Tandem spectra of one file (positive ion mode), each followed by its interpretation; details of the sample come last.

MsmsSpectrum(title="S1", precursor=410.2674, charge="1+", mz_values=[84.0816, 123.0419, 155.0107, 238.2540, 239.2551, 256.2626, 257.2694, 336.2296, 392.2596, 410.2656], intensity_values=[41, 40, 86, 999, 156, 298, 50, 73, 45, 42], ion=["C5H10N+", "", "C3H8O5P+", "C16H32N+ (loss of C3H9O6P)", "", "C16H34NO+ (loss of C3H7O5P)", "", "C16H35NO4P+ (loss of C3H6O2)", "", "precursor"])
-> Lipid LPE O-14:1 (C19H40NO6P, [M+H]+); chains and positions are not fixed. RT = 6.0 min

MsmsSpectrum(title="S2", precursor=425.2144, charge="1+", mz_values=[123.0417, 163.0735, 179.0682, 181.0842, 183.0622, 193.0832, 195.1001, 197.0791, 223.0922, 235.1303, 237.1093, 293.1362, 295.1528, 425.2158], intensity_values=[809, 272, 552, 659, 269, 395, 540, 291, 411, 342, 999, 257, 503, 345], ion=["", "", "", "", "", "", "", "", "", "", "", "C14H22NaO5+ (loss of C6H12O3)", "", "precursor"])
-> Likely formula C20H34O8 ([M+Na]+, ion C20H34NaO8+). RT = 11.2 min

MsmsSpectrum(title="S3", precursor=331.1177, charge="1+", mz_values=[173.0610, 197.0954, 207.0809, 221.0965, 225.0914, 226.0938, 239.1074, 249.0919, 253.0851, 267.1017, 268.1062, 271.0962, 277.0853, 295.0961], intensity_values=[101, 100, 152, 375, 725, 97, 118, 566, 104, 999, 134, 114, 147, 296], ion=["C11H9O2+ (loss of C7H10O4)", "C14H13O+ (loss of C4H6O5)", "C15H11O+ (loss of C3H8O5)", "C16H13O+ (loss of C2H6O5)", "C15H13O2+ (loss of C3H6O4)", "", "C16H15O2+ (loss of C2H4O4)", "C17H13O2+ (loss of CH6O4)", "C16H13O3+ (loss of C2H6O3)", "C17H15O3+ (loss of CH2O2 + H2O)", "", "C16H15O4+ (loss of C2H4O2)", "C18H13O3+ (loss of 3 H2O)", "C18H15O4+ (loss of 2 H2O)"])
-> Likely formula C18H18O6 ([M+H]+, ion C18H19O6+). RT = 3.7 min

MsmsSpectrum(title="S4", precursor=338.3422, charge="1+", mz_values=[69.0703, 83.0855, 95.0856, 97.0648, 97.1012, 100.0756, 107.0854, 109.1013, 111.0803, 114.0912, 121.1011, 135.1170, 149.1325, 338.3408], intensity_values=[477, 999, 714, 454, 882, 576, 541, 483, 469, 480, 628, 900, 686, 519], ion=["C5H9+", "C6H11+", "C7H11+", "C6H9O+", "C7H13+", "C5H10NO+", "C8H11+", "C8H13+", "C7H11O+", "C6H12NO+", "C9H13+", "C10H15+", "C11H17+ (loss of C11H27NO)", "precursor"])
-> Composition C22H44NO+; not identified further. Class: Fatty Acyls. RT = 9.1 min

MsmsSpectrum(title="S5", precursor=425.2144, charge="1+", mz_values=[123.0411, 137.0589, 163.0727, 177.0885, 179.0688, 179.1040, 181.0828, 193.0834, 195.0985, 197.0788, 223.0937, 237.1096, 295.1535, 425.2135], intensity_values=[831, 318, 255, 346, 376, 260, 537, 259, 282, 275, 256, 999, 537, 353], ion=["", "", "", "", "", "C9H16NaO2+", "", "", "", "", "", "", "", "precursor"])
-> Likely formula C20H34O8 ([M+Na]+, ion C20H34NaO8+). RT = 10.2 min

MsmsSpectrum(title="S6", precursor=295.0968, charge="1+", mz_values=[107.0495, 173.0594, 179.0862, 197.0954, 207.0807, 210.0684, 221.0977, 225.0911, 249.0914, 250.0966, 267.1020, 268.1039, 277.0867, 295.0963], intensity_values=[105, 135, 125, 95, 214, 151, 427, 572, 671, 147, 999, 208, 221, 273], ion=["C7H7O+ (loss of C11H8O3)", "C11H9O2+ (loss of C7H6O2)", "C14H11+ (loss of C4H4O4)", "C14H13O+ (loss of C4H2O3)", "C15H11O+ (loss of C3H4O3)", "", "C16H13O+ (loss of C2H2O3)", "C15H13O2+ (loss of C3H2O2)", "C17H13O2+ (loss of CH2O2)", "", "C17H15O3+ (loss of CO)", "", "C18H13O3+ (loss of H2O)", "precursor"])
-> Composition C18H15O4+; not identified further. RT = 3.7 min

MsmsSpectrum(title="S7", precursor=316.2129, charge="1+", mz_values=[81.0709, 84.0823, 102.0911, 103.0952, 115.0385, 123.1169, 124.1193, 128.1067, 316.2110], intensity_values=[81, 62, 999, 51, 80, 265, 47, 106, 168], ion=["C6H9+", "", "C5H12NO+", "", "C5H7O3+", "C9H15+ (loss of C7H15NO5)", "", "C7H14NO+ (loss of C9H16O4)", "precursor"])
-> Likely formula C16H29NO5 ([M+H]+, ion C16H30NO5+). Class: Fatty Acyls. RT = 2.5 min.
Structure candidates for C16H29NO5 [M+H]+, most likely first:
- COC(=O)CCC(=O)OCCN1C(C)(C)CC(O)CC1(C)C 0.11
- CC1(C)CC(OC(=O)CCCC(=O)O)CC(C)(C)N1CCO (in silico) 0.03
- COC(=O)CCC(=O)OC1CC(C)(C)N(CCO)C(C)(C)C1 (in silico) 0.03
- other 0.83

MsmsSpectrum(title="S8", precursor=192.1024, charge="1+", mz_values=[107.0477, 107.0735, 108.0804, 122.0592, 128.0492, 134.0601, 135.0434, 139.0609, 146.0598, 149.0840, 150.0911, 151.0963, 181.0725, 192.1025], intensity_values=[147, 125, 207, 138, 190, 398, 137, 77, 156, 138, 718, 79, 240, 999], ion=["", "", "C7H10N+ (loss of C4H4O2)", "C7H8NO+ (loss of C4H6O)", "C9H6N+ (loss of C2H8O2)", "C8H8NO+ (loss of C3H6O)", "C8H7O2+ (loss of C3H7N)", "", "C9H8NO+ (loss of C2H6O)", "", "C9H12NO+ (loss of C2H2O)", "", "", "precursor"])
-> Composition C11H14NO2+; not identified further. Class: Pyridines and derivatives. RT = 2.5 min

MsmsSpectrum(title="S9", precursor=334.2375, charge="1+", mz_values=[93.0697, 101.0595, 137.0965, 162.0908, 176.1071, 190.1226, 272.2012, 273.2108, 290.2125, 334.2373], intensity_values=[31, 40, 45, 38, 73, 102, 162, 38, 35, 999], ion=["C7H9+", "C5H9O2+", "C9H13O+ (loss of C11H19NO2)", "C10H12NO+ (loss of C10H20O2)", "C11H14NO+ (loss of C9H18O2)", "C12H16NO+ (loss of C8H16O2)", "C18H26NO+ (loss of C2H6O2)", "", "C18H28NO2+ (loss of C2H4O)", "precursor"])
-> Likely formula C20H31NO3 ([M+H]+, ion C20H32NO3+). RT = 4.3 min

MsmsSpectrum(title="S10", precursor=675.6757, charge="1+", mz_values=[97.1010, 109.1010, 111.1161, 121.1008, 128.1066, 135.1170, 137.0579, 149.1342, 303.3052, 321.3157, 322.3198, 329.1594, 338.3423, 339.3464], intensity_values=[71, 49, 60, 46, 42, 45, 41, 55, 189, 285, 63, 47, 999, 255], ion=["C7H13+", "C8H13+", "C8H15+", "C9H13+", "C7H14NO+", "C10H15+", "", "", "C22H39+", "C22H41O+", "", "", "C22H44NO+", ""])
-> Composition C44H87N2O2+; not identified further. Class: Fatty Acyls. RT = 9.1 min

MsmsSpectrum(title="S11", precursor=561.3961, charge="1+", mz_values=[123.0419, 137.0550, 161.1354, 181.0824, 195.0965, 197.0790, 221.1144, 255.1178, 263.1326, 283.1197, 291.1539, 307.1503, 357.1489, 561.3965], intensity_values=[115, 33, 27, 62, 53, 68, 35, 29, 38, 29, 30, 28, 31, 999], ion=["", "", "C9H21S+", "", "", "", "C14H15F2+", "", "C13H19N4S+", "C10H18F3N4S+", "", "", "", "precursor"])
-> Level 4: C28H51F3N6S | [M+H]+. RT = 7.1 min

MsmsSpectrum(title="S12", precursor=182.0814, charge="1+", mz_values=[77.0387, 91.0539, 92.0564, 95.0492, 107.0493, 113.9631, 118.0635, 119.0492, 120.0518, 123.0440, 124.0468, 136.0758, 137.0785, 147.0438], intensity_values=[83, 999, 98, 424, 223, 64, 75, 542, 76, 456, 56, 525, 65, 52], ion=["C6H5+ phenyl", "C7H7+ benzyl/tropylium", "", "C6H7O+ (piece *c1ccc(O)cc1)", "C7H7O+ hydroxybenzyl", "", "", "C8H7O+ (loss of CH5NO2)", "", "", "", "C8H10NO+ tyrosine immonium", "", "C9H7O2+ (loss of H2O + NH3)"])
-> [M+H]+ of Tyrosine (C9H11NO3); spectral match. NC(Cc1ccc(O)cc1)C(=O)O A positional isomer or stereoisomer could give the same spectrum. (Organic acids and derivatives / Carboxylic acids and derivatives). RT = 0.3 min

MsmsSpectrum(title="S13", precursor=435.1077, charge="1+", mz_values=[107.0489, 153.0195, 311.0557, 323.0566, 324.0565, 371.0881, 399.0889, 400.0914, 401.0676, 402.0748, 403.0763, 417.0969, 418.0996, 435.1088], intensity_values=[515, 86, 188, 675, 139, 57, 554, 67, 59, 238, 93, 999, 248, 128], ion=["C7H7O+", "C7H5O4+", "C17H11O6+ (loss of C7H8O2)", "C18H11O6+ (loss of C6H8O2)", "", "", "C24H15O6+ (loss of 2 H2O)", "", "C23H13O7+ (loss of CH6O)", "", "", "C24H17O7+ (loss of H2O)", "", "precursor"])
-> Likely formula C24H18O8 ([M+H]+, ion C24H19O8+). RT = 4.0 min

MsmsSpectrum(title="S14", precursor=299.1282, charge="1+", mz_values=[79.0534, 103.0530, 105.0711, 107.0491, 108.0522, 121.0646, 133.0649, 134.0678, 145.0640, 146.0690, 149.0590, 159.0827, 245.0978, 248.0820], intensity_values=[54, 65, 125, 999, 102, 49, 676, 58, 266, 51, 88, 77, 91, 61], ion=["", "", "C8H9+ (loss of C10H10O4)", "C7H7O+ (loss of C11H12O3)", "", "", "C9H9O+ (loss of C9H10O3)", "", "C10H9O+ (loss of C8H10O3)", "", "C9H9O2+ (loss of C9H10O2)", "", "C18H13O+ (loss of 3 H2O)", ""])
-> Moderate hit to Enterolactone, c1cc(O)cc(CC2C(=O)OCC2Cc2cccc(O)c2)c1; C18H18O4 as [M+H]+. The formula is firmer than the structure. RT = 4.5 min

MsmsSpectrum(title="S15", precursor=313.1075, charge="1+", mz_values=[107.0489, 173.0607, 179.0863, 197.0969, 207.0811, 210.0665, 221.0968, 225.0916, 249.0914, 253.0863, 267.1020, 268.1050, 277.0868, 295.0961], intensity_values=[185, 164, 132, 125, 246, 137, 504, 587, 650, 176, 999, 163, 250, 224], ion=["C7H7O+", "C11H9O2+ (loss of C7H8O3)", "C14H11+ (loss of C4H6O5)", "C14H13O+ (loss of C4H4O4)", "C15H11O+ (loss of C3H6O4)", "", "C16H13O+ (loss of C2H4O4)", "C15H13O2+ (loss of C3H4O3)", "C17H13O2+ (loss of CH2O2 + H2O)", "C16H13O3+ (loss of C2H4O2)", "C17H15O3+ (loss of CH2O2)", "", "C18H13O3+ (loss of 2 H2O)", "C18H15O4+ (loss of H2O)"])
-> Likely formula C18H16O5 ([M+H]+, ion C18H17O5+). RT = 3.7 min

MsmsSpectrum(title="S16", precursor=444.3438, charge="1+", mz_values=[70.0648, 115.0855, 116.0710, 123.0419, 123.0819, 127.0846, 133.0969, 155.0794, 172.1090, 173.0929, 190.1158, 237.2180, 426.3370, 444.3428], intensity_values=[202, 999, 432, 170, 118, 124, 145, 85, 317, 163, 134, 97, 98, 174], ion=["C4H8N+", "C5H11N2O+", "C5H10NO2+", "", "", "", "C5H13N2O2+", "", "C7H14N3O2+", "C7H13N2O3+", "", "", "", "precursor"])
-> Likely formula C23H45N3O5 ([M+H]+, ion C23H46N3O5+). Class: Carboxylic acids and derivatives. RT = 5.6 min.
Structure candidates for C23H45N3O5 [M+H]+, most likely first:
- CCCCCCCCCCCCCC(O)CC(=O)NCC(=O)NC(CCCN)C(=O)O (in silico) 0.21
- other 0.79

MsmsSpectrum(title="S17", precursor=166.0864, charge="1+", mz_values=[77.0384, 79.0539, 91.0546, 93.0695, 103.0541, 104.0576, 120.0806, 121.0846], intensity_values=[55, 43, 125, 91, 997, 81, 999, 87], ion=["", "C6H7+ (piece *c1ccccc1)", "C7H7+ benzyl/tropylium", "C7H9+ (piece *Cc1ccccc1)", "C8H7+ (loss of CH5NO2)", "", "C8H10N+ phenylalanine immonium", ""])
-> Level 2: Phenylalanine | C9H11NO2 | [M+H]+ | NC(Cc1ccccc1)C(=O)O. Class: Carboxylic acids and derivatives. RT = 0.5 min

MsmsSpectrum(title="S18", precursor=377.1454, charge="1+", mz_values=[172.0866, 190.9921, 200.0828, 216.0768, 217.0837, 243.0884, 244.0907, 377.1454], intensity_values=[211, 48, 96, 151, 62, 999, 174, 240], ion=["C10H10N3+", "", "C11H10N3O+ (loss of C6H11NO5)", "C11H10N3O2+ (loss of C6H11NO4)", "", "C12H11N4O2+ (loss of C5H10O4)", "", "precursor"])
-> Tentative: Riboflavin (C17H20N4O6, [M+H]+), C(O)(CO)C(O)C(O)Cn1c2nc(=O)nc(O)c-2nc2cc(C)c(C)cc21, or a close isomer. Belongs to Pteridines and derivatives. RT = 2.9 min

MsmsSpectrum(title="S19", precursor=268.1059, charge="1+", mz_values=[110.0347, 135.0305, 136.0147, 136.0680, 137.0459, 150.0544, 152.0567, 153.0408, 154.0280], intensity_values=[119, 109, 47, 41, 48, 58, 999, 363, 46], ion=["C4H4N3O+ (loss of C6H10N2O3)", "C5H3N4O+ (loss of C5H11NO3)", "", "", "", "", "C5H6N5O+ protonated guanine", "C5H5N4O2+ (loss of C5H9NO2)", ""])
-> 2'-Deoxyguanosine, C10H13N5O4, [M+H]+, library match (level 2). SMILES Nc1nc2c(ncn2C2CC(O)C(CO)O2)c(=O)[nH]1. Compound class: Nucleosides, nucleotides, and analogues > Purine nucleosides. RT = 0.4 min

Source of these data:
Sample origin: Ceratotherium simum simum
Mass spectrometer: maXis
Preparation in this study: Fecal samples extracted with methanol; C18 reversed-phase UHPLC on Bruker maXis QTOF, positive mode LC-MS/MS.
Method: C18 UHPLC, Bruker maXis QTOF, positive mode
Extract: methanol
Material: feces
Data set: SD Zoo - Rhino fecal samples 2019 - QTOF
Keywords: rhino, transition, fecal metabolome
Repository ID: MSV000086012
